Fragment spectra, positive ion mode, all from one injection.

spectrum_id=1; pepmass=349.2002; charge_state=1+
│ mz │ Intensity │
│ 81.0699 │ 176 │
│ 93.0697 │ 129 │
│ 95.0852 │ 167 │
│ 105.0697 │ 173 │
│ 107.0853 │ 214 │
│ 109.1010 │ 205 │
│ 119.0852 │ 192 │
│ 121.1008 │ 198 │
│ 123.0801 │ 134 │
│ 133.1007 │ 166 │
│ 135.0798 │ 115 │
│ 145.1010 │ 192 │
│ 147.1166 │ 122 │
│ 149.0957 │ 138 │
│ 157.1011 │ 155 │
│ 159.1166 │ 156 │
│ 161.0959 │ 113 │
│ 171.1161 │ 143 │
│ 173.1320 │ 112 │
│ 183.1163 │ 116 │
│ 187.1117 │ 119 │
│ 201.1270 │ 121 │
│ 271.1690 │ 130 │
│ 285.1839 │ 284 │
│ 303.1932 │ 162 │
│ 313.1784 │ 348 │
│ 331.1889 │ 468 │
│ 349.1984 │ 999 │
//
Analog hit: 3,8,12,16-tetramethyl-7,18-dioxatricyclo[13.3.0.06,8]octadeca-2,11,15-trien-17-one | CC1=CCCC2(C)OC2CCC(C)=CC2OC(=O)C(C)=C2CC1 | [M+H]+ | delta +31.9898 | +O2. Formula C20H28O5, [M+H]+. The formula is firmer than the structure. RT = 497 s

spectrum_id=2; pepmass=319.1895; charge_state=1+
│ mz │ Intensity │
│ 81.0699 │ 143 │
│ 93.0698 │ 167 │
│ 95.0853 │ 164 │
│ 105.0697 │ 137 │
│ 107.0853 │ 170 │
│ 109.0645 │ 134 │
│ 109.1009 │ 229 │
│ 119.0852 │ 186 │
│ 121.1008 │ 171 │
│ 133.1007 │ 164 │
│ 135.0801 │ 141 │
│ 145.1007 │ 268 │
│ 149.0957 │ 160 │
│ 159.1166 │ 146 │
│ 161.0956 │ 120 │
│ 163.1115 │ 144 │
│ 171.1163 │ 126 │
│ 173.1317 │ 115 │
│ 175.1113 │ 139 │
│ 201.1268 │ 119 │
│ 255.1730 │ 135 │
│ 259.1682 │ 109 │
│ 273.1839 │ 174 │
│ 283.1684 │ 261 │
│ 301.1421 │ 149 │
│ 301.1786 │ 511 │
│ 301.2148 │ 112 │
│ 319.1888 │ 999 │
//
Level 3: related to the [M+H]+ ion of parthenolide, C=C1C(=O)OC2C1CCC(C)=CCCC1(C)OC21, with +C4H6O (+70.0419 Da). Likely C19H26O4, observed as [M+H]+. Treat the relationship as a lead only. RT = 497 s

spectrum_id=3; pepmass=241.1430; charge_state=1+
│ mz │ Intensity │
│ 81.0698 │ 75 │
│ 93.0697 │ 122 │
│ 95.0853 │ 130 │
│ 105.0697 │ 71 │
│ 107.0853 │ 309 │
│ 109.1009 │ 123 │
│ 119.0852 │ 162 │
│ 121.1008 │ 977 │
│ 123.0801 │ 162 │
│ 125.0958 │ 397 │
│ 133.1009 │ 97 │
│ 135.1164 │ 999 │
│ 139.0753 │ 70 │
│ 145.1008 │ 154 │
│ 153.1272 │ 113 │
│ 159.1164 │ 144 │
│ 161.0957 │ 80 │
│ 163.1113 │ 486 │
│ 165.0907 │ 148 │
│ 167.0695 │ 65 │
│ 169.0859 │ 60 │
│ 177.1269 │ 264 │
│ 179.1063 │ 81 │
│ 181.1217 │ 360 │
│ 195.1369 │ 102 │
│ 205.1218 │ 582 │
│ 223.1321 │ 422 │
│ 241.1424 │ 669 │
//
Ion C13H21O4+, likely [M+H]+ of C13H20O4; structure open. Confidence 0.96. RT = 497 s

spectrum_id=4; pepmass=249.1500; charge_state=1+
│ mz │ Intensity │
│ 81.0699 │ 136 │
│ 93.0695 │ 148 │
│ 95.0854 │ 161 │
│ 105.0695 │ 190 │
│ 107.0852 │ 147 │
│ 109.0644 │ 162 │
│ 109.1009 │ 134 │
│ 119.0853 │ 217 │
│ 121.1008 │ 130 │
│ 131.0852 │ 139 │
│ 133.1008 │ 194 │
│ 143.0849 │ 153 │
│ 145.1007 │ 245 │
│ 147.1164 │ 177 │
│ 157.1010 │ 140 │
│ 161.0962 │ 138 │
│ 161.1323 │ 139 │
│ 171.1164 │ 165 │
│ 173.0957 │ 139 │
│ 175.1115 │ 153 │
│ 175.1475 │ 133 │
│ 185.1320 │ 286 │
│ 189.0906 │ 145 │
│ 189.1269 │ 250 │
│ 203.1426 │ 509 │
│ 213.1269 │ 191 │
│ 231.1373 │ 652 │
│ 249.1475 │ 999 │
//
The ion is C15H21O3+. Likely class: Prenol lipids. Confidence 0.92. RT = 499 s.
Possible structures for C15H20O3 [M+H]+ (probability): 0.09 Damsin, C=C1C(=O)OC2C1CCC(C)C1CCC(=O)C12C; 0.08 parthenolide, C=C1C(=O)OC2C1CCC(C)=CCCC1(C)OC21; 0.83 other

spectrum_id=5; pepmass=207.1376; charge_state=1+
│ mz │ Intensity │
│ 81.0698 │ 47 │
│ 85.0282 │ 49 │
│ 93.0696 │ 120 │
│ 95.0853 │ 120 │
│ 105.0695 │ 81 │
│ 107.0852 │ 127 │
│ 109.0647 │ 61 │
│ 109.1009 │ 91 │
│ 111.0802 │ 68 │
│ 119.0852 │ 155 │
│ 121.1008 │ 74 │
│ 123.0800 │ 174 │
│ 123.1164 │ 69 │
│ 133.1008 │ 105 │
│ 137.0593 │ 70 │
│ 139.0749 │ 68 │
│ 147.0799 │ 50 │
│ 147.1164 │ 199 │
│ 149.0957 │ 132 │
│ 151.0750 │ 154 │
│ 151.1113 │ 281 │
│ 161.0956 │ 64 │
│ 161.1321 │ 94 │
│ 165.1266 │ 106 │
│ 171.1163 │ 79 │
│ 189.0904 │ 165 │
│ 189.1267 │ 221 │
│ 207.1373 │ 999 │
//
The ion is C13H19O2+. Confidence 1.00. RT = 501 s.
Possible structures for C13H18O2 [M+H]+ (probability): 0.04 4-Oxo-b-ionone, CC(=O)C=CC1=C(C)C(=O)CCC1(C)C; 0.04 3,5,5-trimethyl-4-[(E)-3-oxobut-1-enyl]cyclohex-2-en-1-one, CC(=O)C=CC1C(C)=CC(=O)CC1(C)C; 0.04 CC1=CCC2(O1)C(C)=CC(=O)CC2(C)C; 0.88 other

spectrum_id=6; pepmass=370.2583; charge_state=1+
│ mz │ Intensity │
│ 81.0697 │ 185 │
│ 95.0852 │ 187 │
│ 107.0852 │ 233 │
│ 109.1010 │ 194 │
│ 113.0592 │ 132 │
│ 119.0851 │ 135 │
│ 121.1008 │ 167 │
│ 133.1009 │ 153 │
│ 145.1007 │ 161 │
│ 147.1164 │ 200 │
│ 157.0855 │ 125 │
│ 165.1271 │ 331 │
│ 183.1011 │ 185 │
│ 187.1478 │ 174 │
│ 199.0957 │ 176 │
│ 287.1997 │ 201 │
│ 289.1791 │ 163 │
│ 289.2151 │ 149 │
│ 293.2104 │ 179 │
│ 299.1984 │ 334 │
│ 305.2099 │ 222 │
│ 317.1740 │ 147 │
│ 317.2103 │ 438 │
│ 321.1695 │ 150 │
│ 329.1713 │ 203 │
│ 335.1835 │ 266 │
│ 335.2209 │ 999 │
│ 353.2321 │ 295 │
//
Ion C20H36NO5+, likely [M+NH4]+ of C20H32O5; structure open. Confidence 0.97. RT = 502 s

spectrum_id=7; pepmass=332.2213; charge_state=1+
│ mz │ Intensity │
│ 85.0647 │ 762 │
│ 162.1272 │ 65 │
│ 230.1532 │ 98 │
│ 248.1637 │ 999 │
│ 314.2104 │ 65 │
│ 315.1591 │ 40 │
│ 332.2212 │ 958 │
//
The ion is C20H30NO3+. Confidence 1.00. RT = 504 s

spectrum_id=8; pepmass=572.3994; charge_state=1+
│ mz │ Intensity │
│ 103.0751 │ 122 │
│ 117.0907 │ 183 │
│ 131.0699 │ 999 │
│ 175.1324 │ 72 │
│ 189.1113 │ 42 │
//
Ion C27H58NO11+, likely [M+NH4]+ of C27H54O11; structure open. Confidence 0.99. RT = 507 s.
Possible structures for C27H54O11 [M+NH4]+ (probability): 0.21 CC(O)COC(C)COC(C)COC(C)COC(C)COC(C)COC(C)COC(C)COC(C)C(=O)O (in silico); 0.06 CC(O)COC(C)COC(C)COC(C)C(=O)OC(C)COC(C)COC(C)COC(C)COC(C)CO; 0.04 CC(O)COC(C)COC(C)COC(C)COC(C)COC(C)COC(C)COC(C)COCCC(=O)O; 0.69 other

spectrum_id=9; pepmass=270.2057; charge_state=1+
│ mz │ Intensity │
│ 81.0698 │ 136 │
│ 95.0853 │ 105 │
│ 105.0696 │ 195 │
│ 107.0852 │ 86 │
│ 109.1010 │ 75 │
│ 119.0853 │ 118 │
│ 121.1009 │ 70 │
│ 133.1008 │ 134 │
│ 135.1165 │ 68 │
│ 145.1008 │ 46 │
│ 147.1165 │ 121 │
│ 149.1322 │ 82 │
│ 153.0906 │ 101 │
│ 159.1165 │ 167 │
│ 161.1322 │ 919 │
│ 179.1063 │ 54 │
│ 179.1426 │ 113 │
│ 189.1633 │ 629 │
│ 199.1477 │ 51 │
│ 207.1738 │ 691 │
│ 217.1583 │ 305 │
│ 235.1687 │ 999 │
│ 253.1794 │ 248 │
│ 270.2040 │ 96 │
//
Ion C15H28NO3+, likely [M+NH4]+ of C15H24O3; structure open. Likely class: Prenol lipids. Confidence 0.99. RT = 508 s

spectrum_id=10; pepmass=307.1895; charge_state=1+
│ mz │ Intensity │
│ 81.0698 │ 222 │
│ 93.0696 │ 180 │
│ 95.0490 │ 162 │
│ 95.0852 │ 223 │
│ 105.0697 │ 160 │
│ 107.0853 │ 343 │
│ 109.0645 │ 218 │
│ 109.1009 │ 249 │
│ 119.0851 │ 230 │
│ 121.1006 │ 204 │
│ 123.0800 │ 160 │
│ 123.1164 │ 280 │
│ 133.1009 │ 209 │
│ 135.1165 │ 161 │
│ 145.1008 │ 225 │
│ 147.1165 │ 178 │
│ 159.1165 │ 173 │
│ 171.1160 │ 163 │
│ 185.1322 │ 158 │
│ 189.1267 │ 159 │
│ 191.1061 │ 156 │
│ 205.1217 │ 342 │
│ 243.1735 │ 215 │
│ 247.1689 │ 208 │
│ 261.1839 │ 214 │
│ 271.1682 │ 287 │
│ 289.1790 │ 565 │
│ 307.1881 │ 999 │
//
Ion formula probably C18H27O4+. Confidence 0.76. RT = 509 s

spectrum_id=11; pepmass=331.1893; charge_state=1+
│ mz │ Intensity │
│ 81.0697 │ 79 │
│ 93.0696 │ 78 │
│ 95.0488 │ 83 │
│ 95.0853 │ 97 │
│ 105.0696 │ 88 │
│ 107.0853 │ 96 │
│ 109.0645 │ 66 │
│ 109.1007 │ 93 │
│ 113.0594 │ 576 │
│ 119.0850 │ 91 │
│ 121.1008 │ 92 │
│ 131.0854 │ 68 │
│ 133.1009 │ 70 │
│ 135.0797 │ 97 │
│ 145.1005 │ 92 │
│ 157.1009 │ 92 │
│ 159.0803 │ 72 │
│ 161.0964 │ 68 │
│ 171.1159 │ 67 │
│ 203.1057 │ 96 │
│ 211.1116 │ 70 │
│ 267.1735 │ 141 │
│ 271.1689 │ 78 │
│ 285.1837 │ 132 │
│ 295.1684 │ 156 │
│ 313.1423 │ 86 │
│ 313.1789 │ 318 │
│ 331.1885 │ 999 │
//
The ion is C20H27O4+. Confidence 1.00. RT = 514 s

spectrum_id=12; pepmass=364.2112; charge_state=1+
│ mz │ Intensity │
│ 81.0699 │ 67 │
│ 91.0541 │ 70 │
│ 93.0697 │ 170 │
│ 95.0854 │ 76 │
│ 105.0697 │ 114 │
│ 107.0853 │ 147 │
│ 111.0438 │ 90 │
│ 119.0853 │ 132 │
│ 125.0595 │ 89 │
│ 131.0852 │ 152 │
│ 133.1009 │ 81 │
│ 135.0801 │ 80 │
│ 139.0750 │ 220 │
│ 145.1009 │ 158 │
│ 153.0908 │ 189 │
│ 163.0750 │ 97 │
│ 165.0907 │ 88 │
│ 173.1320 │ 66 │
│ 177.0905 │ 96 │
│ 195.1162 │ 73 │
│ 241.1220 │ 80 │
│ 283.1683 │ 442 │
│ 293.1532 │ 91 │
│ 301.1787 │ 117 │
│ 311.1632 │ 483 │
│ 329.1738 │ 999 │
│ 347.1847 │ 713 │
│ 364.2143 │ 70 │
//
Ion C20H30NO5+, likely [M+NH4]+ of C20H26O5; structure open. Confidence 0.98. RT = 518 s

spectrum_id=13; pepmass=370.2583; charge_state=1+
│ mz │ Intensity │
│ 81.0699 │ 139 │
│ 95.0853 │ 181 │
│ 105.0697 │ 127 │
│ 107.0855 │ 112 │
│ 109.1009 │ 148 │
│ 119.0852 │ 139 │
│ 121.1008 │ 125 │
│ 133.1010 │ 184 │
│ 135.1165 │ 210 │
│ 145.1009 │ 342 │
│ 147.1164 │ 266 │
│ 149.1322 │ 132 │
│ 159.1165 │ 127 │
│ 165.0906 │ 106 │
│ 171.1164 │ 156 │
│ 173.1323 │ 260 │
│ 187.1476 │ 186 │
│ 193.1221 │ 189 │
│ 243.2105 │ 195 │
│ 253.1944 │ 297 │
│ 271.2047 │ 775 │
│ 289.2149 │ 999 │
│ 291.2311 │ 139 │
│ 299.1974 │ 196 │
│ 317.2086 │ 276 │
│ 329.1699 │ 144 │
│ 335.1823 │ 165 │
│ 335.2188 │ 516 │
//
Ion C20H36NO5+, likely [M+NH4]+ of C20H32O5; structure open. Confidence 0.99. RT = 519 s

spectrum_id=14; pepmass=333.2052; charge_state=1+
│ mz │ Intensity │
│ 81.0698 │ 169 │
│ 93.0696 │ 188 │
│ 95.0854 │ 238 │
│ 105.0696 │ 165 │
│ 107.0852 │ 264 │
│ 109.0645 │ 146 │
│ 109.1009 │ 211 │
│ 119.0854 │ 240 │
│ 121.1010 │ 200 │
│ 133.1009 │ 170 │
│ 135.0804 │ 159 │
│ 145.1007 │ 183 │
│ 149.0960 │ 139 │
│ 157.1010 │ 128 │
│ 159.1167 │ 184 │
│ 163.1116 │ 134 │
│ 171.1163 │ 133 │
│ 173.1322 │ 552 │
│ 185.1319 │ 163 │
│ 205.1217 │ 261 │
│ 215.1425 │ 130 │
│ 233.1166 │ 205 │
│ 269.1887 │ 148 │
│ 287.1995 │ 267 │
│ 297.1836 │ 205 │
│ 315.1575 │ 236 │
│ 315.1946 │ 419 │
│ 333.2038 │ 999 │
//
The ion is C20H29O4+. Confidence 1.00. RT = 520 s

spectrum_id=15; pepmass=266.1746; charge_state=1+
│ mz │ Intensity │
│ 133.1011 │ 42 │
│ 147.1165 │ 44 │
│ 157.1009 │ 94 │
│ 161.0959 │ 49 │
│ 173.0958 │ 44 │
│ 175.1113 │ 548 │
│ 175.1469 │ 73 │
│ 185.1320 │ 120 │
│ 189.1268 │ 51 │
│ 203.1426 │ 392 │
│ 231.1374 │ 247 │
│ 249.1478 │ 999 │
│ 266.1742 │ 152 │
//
Ion C15H24NO3+, likely [M+NH4]+ of C15H20O3; structure open. Confidence 0.98. RT = 520 s

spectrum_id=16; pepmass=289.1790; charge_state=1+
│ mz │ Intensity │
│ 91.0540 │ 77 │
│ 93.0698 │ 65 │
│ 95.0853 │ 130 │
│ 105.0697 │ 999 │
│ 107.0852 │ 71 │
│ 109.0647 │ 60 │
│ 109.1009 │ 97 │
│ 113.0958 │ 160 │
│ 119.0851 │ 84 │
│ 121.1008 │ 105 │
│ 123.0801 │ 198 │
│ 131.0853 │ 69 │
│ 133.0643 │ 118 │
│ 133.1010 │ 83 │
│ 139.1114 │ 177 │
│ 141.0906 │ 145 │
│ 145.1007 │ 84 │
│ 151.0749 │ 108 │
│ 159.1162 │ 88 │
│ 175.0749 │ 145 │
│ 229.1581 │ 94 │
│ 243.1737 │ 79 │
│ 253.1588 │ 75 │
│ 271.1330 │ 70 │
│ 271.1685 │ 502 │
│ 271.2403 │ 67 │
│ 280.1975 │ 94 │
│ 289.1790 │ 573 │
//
The ion is C18H25O3+. Confidence 0.99. RT = 521 s

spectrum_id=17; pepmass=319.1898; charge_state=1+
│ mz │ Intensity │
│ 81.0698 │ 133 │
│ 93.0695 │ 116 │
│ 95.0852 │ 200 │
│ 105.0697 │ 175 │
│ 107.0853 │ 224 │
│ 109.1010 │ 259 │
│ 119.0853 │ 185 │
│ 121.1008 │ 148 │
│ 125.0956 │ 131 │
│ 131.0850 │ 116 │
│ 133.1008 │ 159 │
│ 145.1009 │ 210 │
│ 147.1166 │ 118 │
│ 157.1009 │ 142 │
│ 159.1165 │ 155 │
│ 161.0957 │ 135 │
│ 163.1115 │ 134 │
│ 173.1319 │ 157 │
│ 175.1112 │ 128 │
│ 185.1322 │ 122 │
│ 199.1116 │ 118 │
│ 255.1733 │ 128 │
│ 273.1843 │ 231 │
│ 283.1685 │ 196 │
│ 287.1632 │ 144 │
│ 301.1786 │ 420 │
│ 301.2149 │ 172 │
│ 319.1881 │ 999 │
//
Level 3: related to the [M+H]+ ion of parthenolide, C=C1C(=O)OC2C1CCC(C)=CCCC1(C)OC21, with +C4H6O (+70.0419 Da). Likely C19H26O4, observed as [M+H]+. The scaffold is a hypothesis. RT = 522 s

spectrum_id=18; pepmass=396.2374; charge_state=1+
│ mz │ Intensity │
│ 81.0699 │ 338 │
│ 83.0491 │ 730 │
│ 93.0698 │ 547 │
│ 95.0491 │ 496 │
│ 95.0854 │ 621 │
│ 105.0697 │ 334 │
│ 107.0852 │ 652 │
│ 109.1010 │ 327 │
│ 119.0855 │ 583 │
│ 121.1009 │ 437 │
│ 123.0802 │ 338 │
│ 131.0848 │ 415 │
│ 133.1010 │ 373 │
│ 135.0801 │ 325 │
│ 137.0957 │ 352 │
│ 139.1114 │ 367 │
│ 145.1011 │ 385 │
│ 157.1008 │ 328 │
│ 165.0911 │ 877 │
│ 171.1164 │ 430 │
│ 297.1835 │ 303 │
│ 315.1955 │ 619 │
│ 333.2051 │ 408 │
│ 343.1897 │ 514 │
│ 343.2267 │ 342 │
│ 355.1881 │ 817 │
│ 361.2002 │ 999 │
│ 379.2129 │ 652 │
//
Ion C21H34NO6+, likely [M+NH4]+ of C21H30O6; structure open. Confidence 0.96. RT = 524 s

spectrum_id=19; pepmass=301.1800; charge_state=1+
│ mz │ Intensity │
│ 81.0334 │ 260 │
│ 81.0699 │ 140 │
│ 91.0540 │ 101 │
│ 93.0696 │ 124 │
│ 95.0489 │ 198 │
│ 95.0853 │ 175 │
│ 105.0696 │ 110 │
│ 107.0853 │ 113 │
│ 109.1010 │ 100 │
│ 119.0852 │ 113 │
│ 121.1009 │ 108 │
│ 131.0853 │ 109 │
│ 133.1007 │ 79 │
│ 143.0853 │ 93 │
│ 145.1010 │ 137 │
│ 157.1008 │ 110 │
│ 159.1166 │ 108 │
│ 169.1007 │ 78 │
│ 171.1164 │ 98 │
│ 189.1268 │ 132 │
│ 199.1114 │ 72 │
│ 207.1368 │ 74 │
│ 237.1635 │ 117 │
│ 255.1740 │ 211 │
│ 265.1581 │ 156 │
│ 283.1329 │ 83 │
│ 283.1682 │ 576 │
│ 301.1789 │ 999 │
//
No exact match. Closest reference: Cafestol, CC12CCc3occc3C1CCC13CC(CCC12)C(O)(CO)C3 ([M+H-H2O]+ 299.2006), shifted by +1.9793 (+O -CH2). That gives C19H25O3+. Treat the relationship as a lead only. Co-elutes with scan 17, which gives this ion as a fragment: possibly formed in the source. RT = 524 s

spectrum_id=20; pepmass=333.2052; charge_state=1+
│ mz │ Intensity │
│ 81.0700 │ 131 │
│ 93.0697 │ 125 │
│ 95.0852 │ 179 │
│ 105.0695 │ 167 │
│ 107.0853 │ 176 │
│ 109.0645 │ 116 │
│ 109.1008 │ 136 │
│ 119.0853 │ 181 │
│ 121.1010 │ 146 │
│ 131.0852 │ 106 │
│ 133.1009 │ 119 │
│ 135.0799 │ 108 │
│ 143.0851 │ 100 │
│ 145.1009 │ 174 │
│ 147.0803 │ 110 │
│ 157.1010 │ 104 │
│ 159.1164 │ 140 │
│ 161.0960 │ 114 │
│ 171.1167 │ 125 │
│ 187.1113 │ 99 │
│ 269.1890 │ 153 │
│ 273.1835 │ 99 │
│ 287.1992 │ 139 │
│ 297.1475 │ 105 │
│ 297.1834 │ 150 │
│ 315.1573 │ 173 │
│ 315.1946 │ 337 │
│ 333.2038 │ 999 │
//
Level 3: related to the [M+H-H2O]+ ion of 12,15-dihydroxy-7-methyl-8-oxabicyclo[11.3.0]hexadeca-2,10-dien-9-one, CC1CCCC=CC2CC(O)CC2C(O)C=CC(=O)O1, with +C4H6O (+70.0419 Da). That gives C20H29O4+. The scaffold is a hypothesis. May be an in-source fragment of scan 18. RT = 527 s

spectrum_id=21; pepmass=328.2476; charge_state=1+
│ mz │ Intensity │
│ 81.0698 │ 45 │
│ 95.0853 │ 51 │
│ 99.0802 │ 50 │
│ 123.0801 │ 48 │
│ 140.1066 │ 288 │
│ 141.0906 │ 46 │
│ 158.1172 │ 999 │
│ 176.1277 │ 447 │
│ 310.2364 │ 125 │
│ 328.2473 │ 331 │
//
[M+H]+ of C18H33NO4; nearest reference CC(C)CC1NC(=O)CCCCCCCC(C)OC(=O)CC1O, or a close isomer. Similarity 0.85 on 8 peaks. RT = 528 s

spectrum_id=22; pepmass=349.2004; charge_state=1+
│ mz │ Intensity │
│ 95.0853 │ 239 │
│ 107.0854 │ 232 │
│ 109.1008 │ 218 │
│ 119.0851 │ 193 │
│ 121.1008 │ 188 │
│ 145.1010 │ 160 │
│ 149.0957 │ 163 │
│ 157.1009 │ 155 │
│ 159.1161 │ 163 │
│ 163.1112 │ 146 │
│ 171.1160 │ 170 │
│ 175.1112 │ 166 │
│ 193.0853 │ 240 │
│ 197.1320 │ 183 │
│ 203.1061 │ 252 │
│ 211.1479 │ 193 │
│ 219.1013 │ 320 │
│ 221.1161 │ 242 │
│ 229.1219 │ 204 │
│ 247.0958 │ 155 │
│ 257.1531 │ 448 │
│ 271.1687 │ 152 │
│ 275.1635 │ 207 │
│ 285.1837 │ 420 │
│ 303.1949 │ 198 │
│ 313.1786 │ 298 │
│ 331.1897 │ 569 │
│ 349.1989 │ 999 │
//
The ion is C20H29O5+. Confidence 1.00. RT = 529 s
